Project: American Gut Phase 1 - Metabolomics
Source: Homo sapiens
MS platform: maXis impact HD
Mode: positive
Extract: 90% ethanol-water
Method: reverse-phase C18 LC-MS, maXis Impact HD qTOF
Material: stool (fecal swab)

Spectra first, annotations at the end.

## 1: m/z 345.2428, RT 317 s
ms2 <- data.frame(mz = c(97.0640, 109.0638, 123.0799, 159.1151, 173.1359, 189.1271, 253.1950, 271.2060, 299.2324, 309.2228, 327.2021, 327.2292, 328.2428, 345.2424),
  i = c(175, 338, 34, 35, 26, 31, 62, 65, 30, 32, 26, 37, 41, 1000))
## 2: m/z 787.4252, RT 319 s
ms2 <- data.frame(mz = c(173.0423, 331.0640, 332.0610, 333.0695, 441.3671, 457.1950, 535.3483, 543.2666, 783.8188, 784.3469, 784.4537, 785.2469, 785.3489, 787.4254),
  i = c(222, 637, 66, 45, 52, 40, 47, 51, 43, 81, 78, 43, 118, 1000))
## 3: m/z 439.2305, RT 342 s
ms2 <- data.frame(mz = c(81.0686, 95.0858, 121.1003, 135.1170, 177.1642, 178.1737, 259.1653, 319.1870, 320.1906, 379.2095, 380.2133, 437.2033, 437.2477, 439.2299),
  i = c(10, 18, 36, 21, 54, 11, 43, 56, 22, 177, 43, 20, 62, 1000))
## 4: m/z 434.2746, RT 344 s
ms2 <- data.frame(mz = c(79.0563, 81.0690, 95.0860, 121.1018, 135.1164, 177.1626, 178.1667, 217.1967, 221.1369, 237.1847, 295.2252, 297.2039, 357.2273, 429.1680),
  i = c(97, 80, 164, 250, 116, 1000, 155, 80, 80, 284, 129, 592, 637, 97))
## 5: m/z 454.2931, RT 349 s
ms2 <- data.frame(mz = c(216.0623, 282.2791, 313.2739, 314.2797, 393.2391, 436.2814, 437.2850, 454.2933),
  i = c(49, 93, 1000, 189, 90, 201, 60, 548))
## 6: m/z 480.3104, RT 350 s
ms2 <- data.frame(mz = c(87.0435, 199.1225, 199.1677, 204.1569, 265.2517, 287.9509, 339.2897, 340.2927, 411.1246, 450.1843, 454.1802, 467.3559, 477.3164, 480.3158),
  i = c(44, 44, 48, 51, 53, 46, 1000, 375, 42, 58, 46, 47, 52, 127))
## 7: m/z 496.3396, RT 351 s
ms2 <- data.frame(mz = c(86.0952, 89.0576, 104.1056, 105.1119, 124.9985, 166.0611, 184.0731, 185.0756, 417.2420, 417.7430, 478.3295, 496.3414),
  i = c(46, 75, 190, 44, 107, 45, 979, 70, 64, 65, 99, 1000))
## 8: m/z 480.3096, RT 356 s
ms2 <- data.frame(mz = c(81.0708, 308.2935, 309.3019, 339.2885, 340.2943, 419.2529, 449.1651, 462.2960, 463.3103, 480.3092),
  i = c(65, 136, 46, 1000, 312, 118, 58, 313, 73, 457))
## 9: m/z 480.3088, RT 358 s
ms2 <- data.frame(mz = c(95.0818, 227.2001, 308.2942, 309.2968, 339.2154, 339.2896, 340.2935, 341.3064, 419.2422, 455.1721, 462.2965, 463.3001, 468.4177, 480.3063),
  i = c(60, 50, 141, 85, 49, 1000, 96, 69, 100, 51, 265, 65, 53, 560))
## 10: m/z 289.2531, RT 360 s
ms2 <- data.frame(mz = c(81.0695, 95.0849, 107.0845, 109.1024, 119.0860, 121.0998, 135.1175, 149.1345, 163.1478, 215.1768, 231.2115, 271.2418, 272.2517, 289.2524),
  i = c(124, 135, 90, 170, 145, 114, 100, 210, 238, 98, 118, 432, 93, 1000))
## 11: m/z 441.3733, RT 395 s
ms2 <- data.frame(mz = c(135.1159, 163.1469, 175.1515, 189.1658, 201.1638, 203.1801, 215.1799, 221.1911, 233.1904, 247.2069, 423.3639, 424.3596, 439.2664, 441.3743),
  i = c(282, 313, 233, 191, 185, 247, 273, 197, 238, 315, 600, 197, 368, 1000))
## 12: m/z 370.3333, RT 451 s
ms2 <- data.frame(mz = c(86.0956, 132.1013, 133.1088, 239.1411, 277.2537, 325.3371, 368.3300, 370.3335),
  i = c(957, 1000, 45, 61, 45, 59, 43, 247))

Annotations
1 (345.2428): Peaks explained: 327.2292 C22H31O2+, 271.2060 C19H27O+, 253.1950 C19H25+, 123.0799 C8H11O+, 109.0638 C7H9O+, 97.0640 C6H9O+. The ion is C22H33O3+. Likely class: Steroids and steroid derivatives. Confidence 1.00.
2 (787.4252): Main product ions: 441.3671 C28H50NaO2+, 173.0423 C5H10NaO5+. The ion is C41H64NaO13+. Confidence 0.97.
Structure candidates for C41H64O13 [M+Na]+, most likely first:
- Momordin Ic, CC1(C)CCC2(C(=O)O)CCC3(C)C(=CCC4C5(C)CCC(OC6OC(C(=O)O)C(O)C(OC7OCC(O)C(O)C7O)C6O)C(C)(C)C5CCC43C)C2C1, p=14%
- Narcissiflorine, CC1(C)CCC2(C(=O)O)CCC3(C)C(=CCC4C5(C)CCC(OC6OC(C(=O)O)C(OC7OC(CO)C(O)C7O)C(O)C6O)C(C)(C)C5CCC43C)C2C1, p=13%
- not listed, p=73%
3 (439.2305): C21H36NaO8+; most likely C21H36O8 as [M+Na]+. No structure assigned. Likely class: Carboxylic acids and derivatives.
4 (434.2746): C21H40NO8+; most likely C21H36O8 as [M+NH4]+. No structure assigned. Likely class: Carboxylic acids and derivatives.
Structure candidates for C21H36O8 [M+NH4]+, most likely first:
- [7-acetyloxy-4,4-bis(3-acetyloxypropyl)heptyl] acetate, CC(=O)OCCCC(CCCOC(C)=O)(CCCOC(C)=O)CCCOC(C)=O, p=7%
- [(2S,3S,4R)-2,3,4-triacetyloxytridecyl] acetate, CCCCCCCCCC(OC(C)=O)C(OC(C)=O)C(COC(C)=O)OC(C)=O, p=5%
- not listed, p=88%
5 (454.2931): Main product ions: 436.2814 C21H43NO6P+, 393.2391 C19H38O6P+, 313.2739 C19H37O3+, 282.2791 C18H36NO+, 216.0623 C5H15NO6P+. lysophosphatidylethanolamine; LPE 16:0; C21H44NO7P; [M+H]+.
6 (480.3104): Main product ions: 339.2897 C21H39O3+, 265.2517 C18H33O+, 199.1677 C12H23O2+, 87.0435 C4H7O2+. Level 3: LPE 18:1 | C23H46NO7P | [M+H]+.
7 (496.3396): [M+H]+ of LPC 16:0, C24H50NO7P (rule-based lipid annotation).
8 (480.3096): Peaks explained: 462.2960 C23H45NO6P+, 339.2885 C21H39O3+. Lipid: LPE 18:1 (C23H46NO7P, [M+H]+). The chain is known only by its carbons and double bonds.
9 (480.3088): Fragments: 462.2965 C23H45NO6P+, 341.3064 C21H41O3+, 339.2896 C21H39O3+, 308.2942 C20H38NO+, 227.2001 C14H27O2+. Level 3: LPE 18:1 | C23H46NO7P | [M+H]+.
10 (289.2531): The ion is C20H33O+.
11 (441.3733): The ion is C30H49O2+. Likely class: Prenol lipids.
12 (370.3333): C22H44NO3+; most likely C22H43NO3 as [M+H]+. No structure assigned. Likely class: Carboxylic acids and derivatives.
Structure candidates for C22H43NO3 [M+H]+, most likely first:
- Leu-C16:0, CCCCCCCCCCCCCCCC(=O)NC(CC(C)C)C(=O)O, p=30%
- N-Palmitoyl isoleucine, CCCCCCCCCCCCCCCC(=O)NC(C(=O)O)C(C)CC, p=9%
- not listed, p=61%
